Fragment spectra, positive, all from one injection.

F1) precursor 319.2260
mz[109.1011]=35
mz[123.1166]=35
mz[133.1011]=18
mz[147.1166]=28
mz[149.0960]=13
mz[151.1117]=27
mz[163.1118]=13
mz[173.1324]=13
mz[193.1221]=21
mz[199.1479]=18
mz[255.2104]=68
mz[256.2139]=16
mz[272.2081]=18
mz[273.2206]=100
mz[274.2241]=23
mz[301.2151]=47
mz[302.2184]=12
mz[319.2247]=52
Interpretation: Level 3: related to the [M+H-H2O]+ ion of 7-hydroxy-1,4a-dimethyl-9-oxo-7-propan-2-yl-2,3,4,4b,5,6,10,10a-octahydrophenanthrene-1-carboxylic acid, CC(C)C1(O)C=C2C(=O)CC3C(C)(C(=O)O)CCCC3(C)C2CC1, with +H2 (+2.0157 Da). (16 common, 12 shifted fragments) That gives C20H31O3+. The formula is firmer than the structure. Elutes at 266 s.
Peaks:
  m/z 109.1011 C8H13+
  m/z 123.1166 C9H15+ (C11H16O3 lost)
  m/z 133.1011 C10H13+ (C10H18O3 lost)
  m/z 147.1166 C11H15+ (C9H16O3 lost)
  m/z 149.0960 C10H13O+ (C10H18O2 lost)
  m/z 151.1117 C10H15O+ (C10H16O2 lost)
  m/z 163.1118 C11H15O+ (C9H16O2 lost)
  m/z 173.1324 C13H17+ (C7H14O3 lost)
  m/z 199.1479 C15H19+ (C5H12O3 lost)
  m/z 255.2104 C19H27+ (CH2O2 + H2O lost)
  m/z 273.2206 C19H29O+ (CH2O2 lost)
  m/z 301.2151 C20H29O2+ (H2O lost)
  m/z 319.2247 C20H31O3+ precursor

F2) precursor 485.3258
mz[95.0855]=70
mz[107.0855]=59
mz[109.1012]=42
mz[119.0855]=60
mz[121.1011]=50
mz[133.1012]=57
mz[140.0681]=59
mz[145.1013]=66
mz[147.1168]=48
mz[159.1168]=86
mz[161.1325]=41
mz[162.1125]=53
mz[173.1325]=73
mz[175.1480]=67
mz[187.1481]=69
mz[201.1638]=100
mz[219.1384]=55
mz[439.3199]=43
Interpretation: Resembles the [M+H-H2O]+ spectrum of Asiatic Acid (CC1CCC2(C(=O)O)CCC3(C)C(=CCC4C5(C)CC(O)C(O)C(C)(CO)C5CCC43C)C2C1C, m/z 471.3469); the precursor differs by +O -H2. (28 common, 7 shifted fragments) Ion formula C30H45O5+. Probably CH2 oxidized to a carbonyl; the site is not known. The link is tentative. Elutes at 267 s.
Peaks:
  m/z 95.0855 C7H11+
  m/z 107.0855 C8H11+
  m/z 109.1012 C8H13+
  m/z 119.0855 C9H11+
  m/z 121.1011 C9H13+
  m/z 133.1012 C10H13+
  m/z 145.1013 C11H13+
  m/z 147.1168 C11H15+
  m/z 159.1168 C12H15+
  m/z 161.1325 C12H17+
  m/z 173.1325 C13H17+
  m/z 175.1480 C13H19+
  m/z 187.1481 C14H19+
  m/z 201.1638 C15H21+
  m/z 219.1384 C14H19O2+
  m/z 439.3199 C29H43O3+ (CH2O2 lost)

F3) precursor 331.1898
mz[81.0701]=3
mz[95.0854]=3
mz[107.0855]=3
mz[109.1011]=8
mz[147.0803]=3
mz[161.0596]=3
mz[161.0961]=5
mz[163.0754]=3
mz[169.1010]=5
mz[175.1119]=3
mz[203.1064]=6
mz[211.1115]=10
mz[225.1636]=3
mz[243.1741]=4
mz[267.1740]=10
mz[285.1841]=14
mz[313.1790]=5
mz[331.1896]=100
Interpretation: Ion formula C20H27O4+; adduct and structure open. Elutes at 259 s.
Peaks:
  m/z 81.0701 C6H9+
  m/z 95.0854 C7H11+
  m/z 107.0855 C8H11+
  m/z 109.1011 C8H13+
  m/z 147.0803 C10H11O+ (C10H16O3 lost)
  m/z 161.0596 C10H9O2+ (C10H18O2 lost)
  m/z 161.0961 C11H13O+ (C9H14O3 lost)
  m/z 163.0754 C10H11O2+ (C10H16O2 lost)
  m/z 169.1010 C13H13+ (C7H14O4 lost)
  m/z 175.1119 C12H15O+ (C8H12O3 lost)
  m/z 203.1064 C13H15O2+ (C7H12O2 lost)
  m/z 211.1115 C15H15O+ (C5H12O3 lost)
  m/z 225.1636 C17H21+ (C3H6O4 lost)
  m/z 243.1741 C17H23O+ (C3H4O3 lost)
  m/z 267.1740 C19H23O+ (CH2O2 + H2O lost)
  m/z 285.1841 C19H25O2+ (CH2O2 lost)
  m/z 313.1790 C20H25O3+ (H2O lost)
  m/z 331.1896 C20H27O4+ precursor

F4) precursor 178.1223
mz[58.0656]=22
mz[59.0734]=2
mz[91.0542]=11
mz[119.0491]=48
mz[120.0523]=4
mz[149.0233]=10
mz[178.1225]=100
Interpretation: Ion formula C11H16NO+; adduct and structure open. Elutes at 260 s.
Peaks:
  m/z 58.0656 C3H8N+ (C8H8O lost)
  m/z 91.0542 C7H7+ (C4H9NO lost)
  m/z 119.0491 C8H7O+ (C3H9N lost)
  m/z 178.1225 C11H16NO+ precursor
Structure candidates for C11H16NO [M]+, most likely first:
  (3-formylphenyl)methyl-trimethylazanium, C[N+](C)(C)Cc1cccc(C=O)c1 34%
  (2-formylphenyl)methyl-trimethylazanium, C[N+](C)(C)Cc1ccccc1C=O 27%
  trimethyl(phenacyl)azanium, C[N+](C)(C)CC(=O)c1ccccc1 16%
  (4-formylphenyl)methyl-trimethylazanium, C[N+](C)(C)Cc1ccc(C=O)cc1 4%
  other 19%

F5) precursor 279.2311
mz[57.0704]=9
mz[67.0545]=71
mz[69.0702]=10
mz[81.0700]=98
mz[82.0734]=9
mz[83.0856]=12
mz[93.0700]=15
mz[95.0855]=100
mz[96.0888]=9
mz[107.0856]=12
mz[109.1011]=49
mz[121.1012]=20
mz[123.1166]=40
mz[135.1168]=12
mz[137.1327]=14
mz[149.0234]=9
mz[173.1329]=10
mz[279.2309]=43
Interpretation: Ion formula C18H31O2+; adduct and structure open. Elutes at 264 s.
Peaks:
  m/z 57.0704 C4H9+
  m/z 67.0545 C5H7+
  m/z 69.0702 C5H9+
  m/z 81.0700 C6H9+ (C12H22O2 lost)
  m/z 83.0856 C6H11+ (C12H20O2 lost)
  m/z 93.0700 C7H9+ (C11H22O2 lost)
  m/z 95.0855 C7H11+ (C11H20O2 lost)
  m/z 107.0856 C8H11+ (C10H20O2 lost)
  m/z 109.1011 C8H13+ (C10H18O2 lost)
  m/z 121.1012 C9H13+ (C9H18O2 lost)
  m/z 123.1166 C9H15+ (C9H16O2 lost)
  m/z 135.1168 C10H15+ (C8H16O2 lost)
  m/z 137.1327 C10H17+ (C8H14O2 lost)
  m/z 279.2309 C18H31O2+ precursor

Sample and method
Source: Mus musculus
Instrument: Q Exactive
Study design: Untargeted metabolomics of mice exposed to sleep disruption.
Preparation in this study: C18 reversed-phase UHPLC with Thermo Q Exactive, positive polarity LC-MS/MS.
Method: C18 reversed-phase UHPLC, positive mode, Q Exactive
Treatment: sleep disruption (group not specified)
Strain: C57BL/6N
Project: ONR MouseStudy
Tags: Sleep disruption
